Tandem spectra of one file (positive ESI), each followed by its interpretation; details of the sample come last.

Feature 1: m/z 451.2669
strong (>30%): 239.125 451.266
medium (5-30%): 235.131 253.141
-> C23H40NaO7+; most likely C23H40O7 as [M+Na]+. No structure assigned. Likely class: Carboxylic acids and derivatives. Observed at 9.4 min.
Peaks:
451.266: C23H40NaO7+ precursor
253.141: C12H22NaO4+ loss of C11H18O3
239.125: C11H20NaO4+
235.131: C12H20NaO3+
Chance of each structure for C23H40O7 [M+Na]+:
CCOC(=O)C(C)C1CCC(CC(C)OC(=O)C(C)C2CCC(CC(O)CC)O2)O1 (in silico) 0.07
CCC(O)CC1CCC(C(C)C(=O)OC(CC)CC2CCC(C(C)C(=O)OC)O2)O1 (in silico) 0.03
CCC(CC1CCC(C(C)C(=O)O)O1)OC(=O)C(C)C1CCC(CC(O)C(C)C)O1 (in silico) 0.03
not listed 0.87

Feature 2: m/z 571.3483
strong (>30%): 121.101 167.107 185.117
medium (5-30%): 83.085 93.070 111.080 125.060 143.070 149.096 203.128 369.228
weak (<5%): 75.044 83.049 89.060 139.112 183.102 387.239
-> C30H51O10+; most likely C30H50O10 as [M+H]+. No structure assigned. Likely class: Carboxylic acids and derivatives. Observed at 9.5 min.
Peaks:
369.228: C20H33O6+
203.128: C10H19O4+
185.117: C10H17O3+
167.107: C10H15O2+
149.096: C10H13O+
143.070: C7H11O3+
125.060: C7H9O2+
121.101: C9H13+
111.080: C7H11O+
93.070: C7H9+
83.085: C6H11+
Chance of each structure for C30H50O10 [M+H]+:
CC(O)CC1CCC(C(C)C(=O)OC(C)CC2CCC(C(C)C(=O)OC(C)CC3CCC(C(C)C(=O)O)O3)O2)O1 (in silico) 0.20
not listed 0.80

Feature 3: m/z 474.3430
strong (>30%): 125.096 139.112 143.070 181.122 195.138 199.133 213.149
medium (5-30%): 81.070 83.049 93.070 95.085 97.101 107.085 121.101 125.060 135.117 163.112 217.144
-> C25H48NO7+; most likely C25H44O7 as [M+NH4]+. No structure assigned. Likely class: Carboxylic acids and derivatives. Observed at 9.4 min.
Peaks:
217.144: C11H21O4+
213.149: C12H21O3+
199.133: C11H19O3+
195.138: C12H19O2+
181.122: C11H17O2+
163.112: C11H15O+
143.070: C7H11O3+
139.112: C9H15O+
135.117: C10H15+
125.096: C8H13O+
125.060: C7H9O2+
121.101: C9H13+
107.085: C8H11+
97.101: C7H13+
95.085: C7H11+
93.070: C7H9+
83.049: C5H7O+
81.070: C6H9+

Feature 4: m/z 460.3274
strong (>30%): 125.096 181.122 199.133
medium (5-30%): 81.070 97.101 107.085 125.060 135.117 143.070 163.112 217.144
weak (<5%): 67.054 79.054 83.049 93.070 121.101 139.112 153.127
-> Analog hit: Bonactin | CCC(O)CC1CCC(C(C)C(=O)OC(C)CC2CCC(C(C)C(=O)O)O2)O1 | [M+NH4]+ | delta +42.0470 | +C3H6. 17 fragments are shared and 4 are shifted. Likely C24H42O7, observed as [M+NH4]+. The formula is firmer than the structure. Observed at 9.0 min.
Peaks:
217.144: C11H21O4+
199.133: C11H19O3+
181.122: C11H17O2+
163.112: C11H15O+
153.127: C10H17O+
143.070: C7H11O3+
139.112: C9H15O+
135.117: C10H15+
125.096: C8H13O+
125.060: C7H9O2+
121.101: C9H13+
107.085: C8H11+
97.101: C7H13+
93.070: C7H9+
83.049: C5H7O+
81.070: C6H9+
79.054: C6H7+

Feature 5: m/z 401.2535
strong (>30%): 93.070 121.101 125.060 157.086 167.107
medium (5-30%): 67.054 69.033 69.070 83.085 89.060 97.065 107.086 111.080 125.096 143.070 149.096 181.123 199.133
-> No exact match. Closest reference: 2-[5-[2-[2-[5-(2-hydroxypropyl)oxolan-2-yl]propanoyloxy]propyl]oxolan-2-yl]propanoic acid, CC(O)CC1CCC(C(C)C(=O)OC(C)CC2CCC(C(C)C(=O)O)O2)O1 ([M+H]+ 387.2377), shifted by +14.0157 (+CH2). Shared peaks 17, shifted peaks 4. So [M+H]+ of C21H36O7. Likely change: one more CH2 (methylated form or homolog). The scaffold is a hypothesis. Observed at 8.9 min.
Peaks:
199.133: C11H19O3+
181.123: C11H17O2+
167.107: C10H15O2+
157.086: C8H13O3+
149.096: C10H13O+
143.070: C7H11O3+
125.096: C8H13O+
125.060: C7H9O2+
121.101: C9H13+
111.080: C7H11O+
107.086: C8H11+
97.065: C6H9O+
93.070: C7H9+
89.060: C4H9O2+
83.085: C6H11+
69.070: C5H9+
69.033: C4H5O+
67.054: C5H7+

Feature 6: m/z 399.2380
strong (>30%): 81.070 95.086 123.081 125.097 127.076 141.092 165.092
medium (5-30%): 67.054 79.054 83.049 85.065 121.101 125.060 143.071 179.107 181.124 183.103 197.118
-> C21H35O7+; most likely C21H34O7 as [M+H]+. No structure assigned. Likely class: Carboxylic acids and derivatives. Observed at 8.6 min.
Peaks:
179.107: C11H15O2+
143.071: C7H11O3+
141.092: C8H13O2+
127.076: C7H11O2+
125.097: C8H13O+
125.060: C7H9O2+
123.081: C8H11O+
121.101: C9H13+
95.086: C7H11+
85.065: C5H9O+
83.049: C5H7O+
81.070: C6H9+
79.054: C6H7+
67.054: C5H7+

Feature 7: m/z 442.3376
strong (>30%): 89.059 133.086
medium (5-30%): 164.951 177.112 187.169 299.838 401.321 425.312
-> C21H48NO8+; most likely C21H44O8 as [M+NH4]+. No structure assigned. Likely class: Organooxygen compounds. Observed at 8.8 min.
Peaks:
425.312: C21H45O8+ loss of NH3
187.169: C11H23O2+
177.112: C8H17O4+
133.086: C6H13O3+
89.059: C4H9O2+
Chance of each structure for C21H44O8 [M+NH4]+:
CCCCCCCOCCOCCOCCOCCOCCOCCOCCO 0.48
CCC(C)CCCOCCOCCOCCOCCOCCOCCOCCO 0.06
not listed 0.46

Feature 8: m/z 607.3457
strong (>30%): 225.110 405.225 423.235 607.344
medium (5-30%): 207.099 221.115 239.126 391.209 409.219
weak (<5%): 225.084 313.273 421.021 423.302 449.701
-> C31H52NaO10+; most likely C31H52O10 as [M+Na]+. No structure assigned. Likely class: Carboxylic acids and derivatives. Observed at 9.9 min.
Peaks:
607.344: C31H52NaO10+ precursor
423.235: C21H36NaO7+ loss of C10H16O3
409.219: C20H34NaO7+ loss of C11H18O3
405.225: C21H34NaO6+
391.209: C20H32NaO6+
313.273: C19H37O3+
239.126: C11H20NaO4+
225.110: C10H18NaO4+
221.115: C11H18NaO3+
207.099: C10H16NaO3+
Chance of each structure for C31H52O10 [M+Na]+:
CCC(O)CC1CCC(C(C)C(=O)OC(C)CC2CCC(C(C)C(=O)OC(C)CC3CCC(C(C)C(=O)O)O3)O2)O1 0.22
CCC(CC1CCC(C(C)C(=O)O)O1)OC(=O)C(C)C1CCC(CC(C)OC(=O)C(C)C2CCC(CC(C)O)O2)O1 (in silico) 0.07
not listed 0.71

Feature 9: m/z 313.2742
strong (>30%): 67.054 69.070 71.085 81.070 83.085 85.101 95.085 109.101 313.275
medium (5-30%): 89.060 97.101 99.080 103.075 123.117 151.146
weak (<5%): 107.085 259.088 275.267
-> Ion formula C19H37O3+; adduct and structure open. Likely class: Glycerolipids. Observed at 9.5 min.
Peaks:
313.275: C19H37O3+ precursor
123.117: C9H15+ loss of C10H22O3
109.101: C8H13+
107.085: C8H11+
103.075: C5H11O2+
99.080: C6H11O+
97.101: C7H13+
95.085: C7H11+
85.101: C6H13+
83.085: C6H11+
81.070: C6H9+
71.085: C5H11+
69.070: C5H9+
67.054: C5H7+

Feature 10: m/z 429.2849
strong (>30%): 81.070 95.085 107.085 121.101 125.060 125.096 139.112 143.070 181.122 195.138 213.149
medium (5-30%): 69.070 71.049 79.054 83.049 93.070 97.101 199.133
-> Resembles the [M+H]+ spectrum of Bonactin (CCC(O)CC1CCC(C(C)C(=O)OC(C)CC2CCC(C(C)C(=O)O)O2)O1, m/z 401.2534); the precursor differs by +C2H4. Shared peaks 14, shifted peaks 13. Formula C23H40O7, [M+H]+. Treat the relationship as a lead only. Observed at 9.4 min.
Peaks:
213.149: C12H21O3+
199.133: C11H19O3+
195.138: C12H19O2+
181.122: C11H17O2+
143.070: C7H11O3+
139.112: C9H15O+
125.096: C8H13O+
125.060: C7H9O2+
121.101: C9H13+
107.085: C8H11+
97.101: C7H13+
95.085: C7H11+
93.070: C7H9+
83.049: C5H7O+
81.070: C6H9+
79.054: C6H7+
71.049: C4H7O+
69.070: C5H9+

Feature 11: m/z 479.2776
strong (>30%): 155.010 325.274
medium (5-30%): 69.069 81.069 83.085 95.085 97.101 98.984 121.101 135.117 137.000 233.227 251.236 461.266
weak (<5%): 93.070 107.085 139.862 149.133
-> Ion formula C23H44O8P+; adduct and structure open. Likely class: Glycerophospholipids. Observed at 8.9 min.
Peaks:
461.266: C23H42O7P+ loss of H2O
325.274: C20H37O3+ loss of C3H7O5P
251.236: C17H31O+
155.010: C3H8O5P+
137.000: C3H6O4P+
135.117: C10H15+
121.101: C9H13+
107.085: C8H11+
98.984: H4O4P+
97.101: C7H13+
95.085: C7H11+
93.070: C7H9+
83.085: C6H11+
81.069: C6H9+
69.069: C5H9+

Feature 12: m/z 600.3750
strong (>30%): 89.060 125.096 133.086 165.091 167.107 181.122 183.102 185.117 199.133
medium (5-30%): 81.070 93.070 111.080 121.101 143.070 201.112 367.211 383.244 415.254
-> C31H54NO10+; most likely C31H50O10 as [M+NH4]+. No structure assigned. Observed at 9.9 min.
Peaks:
415.254: C18H39O10+ loss of C13H15N
383.244: C21H35O6+
367.211: C20H31O6+
201.112: C10H17O4+
199.133: C11H19O3+
185.117: C10H17O3+
183.102: C10H15O3+
181.122: C11H17O2+
167.107: C10H15O2+
165.091: C10H13O2+
143.070: C7H11O3+
133.086: C6H13O3+
125.096: C8H13O+
121.101: C9H13+
111.080: C7H11O+
93.070: C7H9+
89.060: C4H9O2+
81.070: C6H9+

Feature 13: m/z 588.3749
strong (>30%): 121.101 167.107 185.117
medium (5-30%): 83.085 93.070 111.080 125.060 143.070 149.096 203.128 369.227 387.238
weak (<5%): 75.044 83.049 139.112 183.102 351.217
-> C30H54NO10+; most likely C30H50O10 as [M+NH4]+. No structure assigned. Likely class: Carboxylic acids and derivatives. Observed at 9.5 min.
Peaks:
387.238: C20H35O7+
369.227: C20H33O6+
203.128: C10H19O4+
185.117: C10H17O3+
167.107: C10H15O2+
149.096: C10H13O+
143.070: C7H11O3+
125.060: C7H9O2+
121.101: C9H13+
111.080: C7H11O+
93.070: C7H9+
83.085: C6H11+
Chance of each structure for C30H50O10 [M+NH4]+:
CC(O)CC1CCC(C(C)C(=O)OC(C)CC2CCC(C(C)C(=O)OC(C)CC3CCC(C(C)C(=O)O)O3)O2)O1 (in silico) 0.22
not listed 0.78

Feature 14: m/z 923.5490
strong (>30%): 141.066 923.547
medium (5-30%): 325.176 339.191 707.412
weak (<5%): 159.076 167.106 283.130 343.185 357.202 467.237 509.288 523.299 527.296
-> No annotation. Observed at 9.7 min.

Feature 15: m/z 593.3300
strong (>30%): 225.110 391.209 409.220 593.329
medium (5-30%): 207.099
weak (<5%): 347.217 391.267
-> C30H50NaO10+; most likely C30H50O10 as [M+Na]+. No structure assigned. Likely class: Carboxylic acids and derivatives. Observed at 9.5 min.
Peaks:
593.329: C30H50NaO10+ precursor
409.220: C20H34NaO7+ loss of C10H16O3
391.209: C20H32NaO6+
225.110: C10H18NaO4+
207.099: C10H16NaO3+
Chance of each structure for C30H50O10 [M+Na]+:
CC(O)CC1CCC(C(C)C(=O)OC(C)CC2CCC(C(C)C(=O)OC(C)CC3CCC(C(C)C(=O)O)O3)O2)O1 (in silico) 0.13
O=C(O)CCCCCCCCC(=O)OC(=O)CCCCCCCCC(=O)OC(=O)CCCCCCCCC(=O)O 0.08
not listed 0.79

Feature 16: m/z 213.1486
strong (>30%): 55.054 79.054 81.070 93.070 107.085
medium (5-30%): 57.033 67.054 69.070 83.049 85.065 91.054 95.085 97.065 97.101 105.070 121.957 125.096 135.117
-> Ion formula C12H21O3+; adduct and structure open. Possibly formed in the source. May be an in-source fragment of scan 10. Observed at 9.4 min.
Peaks:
135.117: C10H15+ loss of C2H6O3
125.096: C8H13O+ loss of C4H8O2
107.085: C8H11+ loss of C4H10O3
105.070: C8H9+ loss of C4H12O3
97.101: C7H13+ loss of C5H8O3
97.065: C6H9O+ loss of C6H12O2
95.085: C7H11+ loss of C5H10O3
93.070: C7H9+ loss of C5H12O3
91.054: C7H7+ loss of C5H14O3
85.065: C5H9O+ loss of C7H12O2
83.049: C5H7O+ loss of C7H14O2
81.070: C6H9+ loss of C6H12O3
79.054: C6H7+ loss of C6H14O3
69.070: C5H9+ loss of C7H12O3
67.054: C5H7+ loss of C7H14O3
57.033: C3H5O+ loss of C9H16O2
55.054: C4H7+ loss of C8H14O3

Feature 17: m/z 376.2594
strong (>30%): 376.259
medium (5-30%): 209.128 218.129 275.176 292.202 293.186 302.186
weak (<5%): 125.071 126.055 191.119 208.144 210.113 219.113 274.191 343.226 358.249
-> Ion formula C21H34N3O3+; adduct and structure open. Likely class: Benzene and substituted derivatives. Observed at 8.9 min.
Peaks:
376.259: C21H34N3O3+ precursor
358.249: C21H32N3O2+ loss of H2O
302.186: C17H24N3O2+ loss of C4H10O
293.186: C16H25N2O3+ loss of C5H9N
292.202: C16H26N3O2+ loss of C5H8O
275.176: C16H23N2O2+ loss of C5H11NO
219.113: C12H15N2O2+ loss of C9H19NO
218.129: C12H16N3O+ loss of C9H18O2
210.113: C11H16NO3+ loss of C10H18N2
209.128: C11H17N2O2+ loss of C10H17NO
208.144: C11H18N3O+ loss of C10H16O2
126.055: C6H8NO2+
125.071: C6H9N2O+

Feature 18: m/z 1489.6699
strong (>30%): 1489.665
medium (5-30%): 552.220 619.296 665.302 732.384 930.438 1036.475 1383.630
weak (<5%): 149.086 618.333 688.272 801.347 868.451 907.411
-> Unassigned. Observed at 9.3 min.

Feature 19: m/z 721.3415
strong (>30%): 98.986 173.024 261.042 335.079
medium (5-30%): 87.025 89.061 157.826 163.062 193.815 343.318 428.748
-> No annotation. Observed at 9.5 min.

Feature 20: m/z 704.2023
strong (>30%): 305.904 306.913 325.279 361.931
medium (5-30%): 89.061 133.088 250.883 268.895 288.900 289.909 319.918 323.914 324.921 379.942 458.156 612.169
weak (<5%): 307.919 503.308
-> Unassigned. Observed at 9.4 min.

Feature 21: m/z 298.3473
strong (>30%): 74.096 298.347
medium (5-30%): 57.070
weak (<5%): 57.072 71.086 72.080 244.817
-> Ion formula C20H44N+; adduct and structure open. Likely class: Organonitrogen compounds. Observed at 9.9 min.
Peaks:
298.347: C20H44N+ precursor
74.096: C4H12N+
72.080: C4H10N+
71.086: C5H11+
57.070: C4H9+

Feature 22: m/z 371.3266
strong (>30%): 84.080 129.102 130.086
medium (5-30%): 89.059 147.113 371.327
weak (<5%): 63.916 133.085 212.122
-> Ion formula C21H43N2O3+; adduct and structure open. Likely class: Carboxylic acids and derivatives. Observed at 9.1 min.
Peaks:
371.327: C21H43N2O3+ precursor
147.113: C6H15N2O2+
130.086: C6H12NO2+
129.102: C6H13N2O+
84.080: C5H10N+

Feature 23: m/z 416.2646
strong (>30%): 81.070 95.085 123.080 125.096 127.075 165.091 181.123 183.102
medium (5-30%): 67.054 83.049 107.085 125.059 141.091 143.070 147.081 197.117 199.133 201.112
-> [M+NH4]+, C21H34O7, CCC(CC1CCC(C(C)C(=O)O)O1)OC(=O)C(C)C1CCC(CC(C)=O)O1, 2-[5-[2-[2-[5-(2-oxopropyl)oxolan-2-yl]propanoyloxy]butyl]oxolan-2-yl]propanoic acid [level 2] Regioisomers cannot be ruled out by MS2. Observed at 8.6 min.
Peaks:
201.112: C10H17O4+ (piece *OC(=O)C(C)C1CCC(CC(C)=O)O1)
199.133: C11H19O3+ (piece *C(CC)CC1CCC(C(C)C(=O)O)O1)
183.102: C10H15O3+ (piece *C(=O)C(C)C1CCC(CC(C)=O)O1)
181.123: C11H17O2+
165.091: C10H13O2+
147.081: C10H11O+
143.070: C7H11O3+ (piece *C1CCC(C(C)C(=O)O)O1)
127.075: C7H11O2+ (piece *C1CCC(CC(C)=O)O1)
125.096: C8H13O+
125.059: C7H9O2+
123.080: C8H11O+
107.085: C8H11+
95.085: C7H11+
83.049: C5H7O+
81.070: C6H9+
67.054: C5H7+

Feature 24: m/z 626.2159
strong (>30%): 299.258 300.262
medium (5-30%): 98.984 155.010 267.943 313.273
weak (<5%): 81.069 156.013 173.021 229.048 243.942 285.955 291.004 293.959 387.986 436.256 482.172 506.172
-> No confident match or formula. Observed at 8.6 min.

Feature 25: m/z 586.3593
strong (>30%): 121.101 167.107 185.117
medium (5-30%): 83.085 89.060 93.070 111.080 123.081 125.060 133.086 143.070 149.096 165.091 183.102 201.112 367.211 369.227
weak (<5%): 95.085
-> C30H52NO10+; most likely C30H48O10 as [M+NH4]+. No structure assigned. Observed at 9.6 min.
Peaks:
369.227: C20H33O6+
367.211: C20H31O6+
201.112: C10H17O4+
185.117: C10H17O3+
183.102: C10H15O3+
167.107: C10H15O2+
165.091: C10H13O2+
149.096: C10H13O+
143.070: C7H11O3+
133.086: C6H13O3+
125.060: C7H9O2+
123.081: C8H11O+
121.101: C9H13+
111.080: C7H11O+
95.085: C7H11+
93.070: C7H9+
89.060: C4H9O2+
83.085: C6H11+

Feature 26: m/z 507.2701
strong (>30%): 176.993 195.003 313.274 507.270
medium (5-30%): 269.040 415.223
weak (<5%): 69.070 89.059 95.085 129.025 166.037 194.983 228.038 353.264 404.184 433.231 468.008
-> Lipid LPG 16:0 (C22H45O9P, [M+Na]+); chains and positions are not fixed. Observed at 9.4 min.
Peaks:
507.270: C22H45NaO9P+ precursor
313.274: C19H37O3+ loss of C3H8NaO6P
269.040: C6H15NaO8P+
195.003: C3H9NaO6P+
176.993: C3H7NaO5P+
95.085: C7H11+

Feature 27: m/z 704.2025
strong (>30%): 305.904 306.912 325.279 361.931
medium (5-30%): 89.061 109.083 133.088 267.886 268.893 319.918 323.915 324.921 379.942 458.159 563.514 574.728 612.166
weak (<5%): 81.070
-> No confident match or formula. Observed at 9.3 min.

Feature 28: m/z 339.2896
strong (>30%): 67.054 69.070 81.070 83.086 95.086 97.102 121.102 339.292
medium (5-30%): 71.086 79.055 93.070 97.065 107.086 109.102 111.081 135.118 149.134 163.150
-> C21H39O3+; most likely C21H40O4 as [M+H-H2O]+. No structure assigned. Likely class: Glycerolipids. Observed at 9.7 min.
Peaks:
339.292: C21H39O3+ precursor
121.102: C9H13+
111.081: C7H11O+
109.102: C8H13+
107.086: C8H11+
97.102: C7H13+
97.065: C6H9O+
95.086: C7H11+
93.070: C7H9+
83.086: C6H11+
81.070: C6H9+
79.055: C6H7+
71.086: C5H11+
69.070: C5H9+
67.054: C5H7+

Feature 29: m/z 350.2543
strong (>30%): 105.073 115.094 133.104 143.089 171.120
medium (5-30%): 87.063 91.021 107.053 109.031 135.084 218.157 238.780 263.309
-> Unknown. Observed at 8.8 min.

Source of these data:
Source: Amycolatopsis japonicum
Acquired on: Orbitrap ID-X
Preparation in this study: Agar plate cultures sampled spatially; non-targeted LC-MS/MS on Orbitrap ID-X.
Setting: agar plate
Project: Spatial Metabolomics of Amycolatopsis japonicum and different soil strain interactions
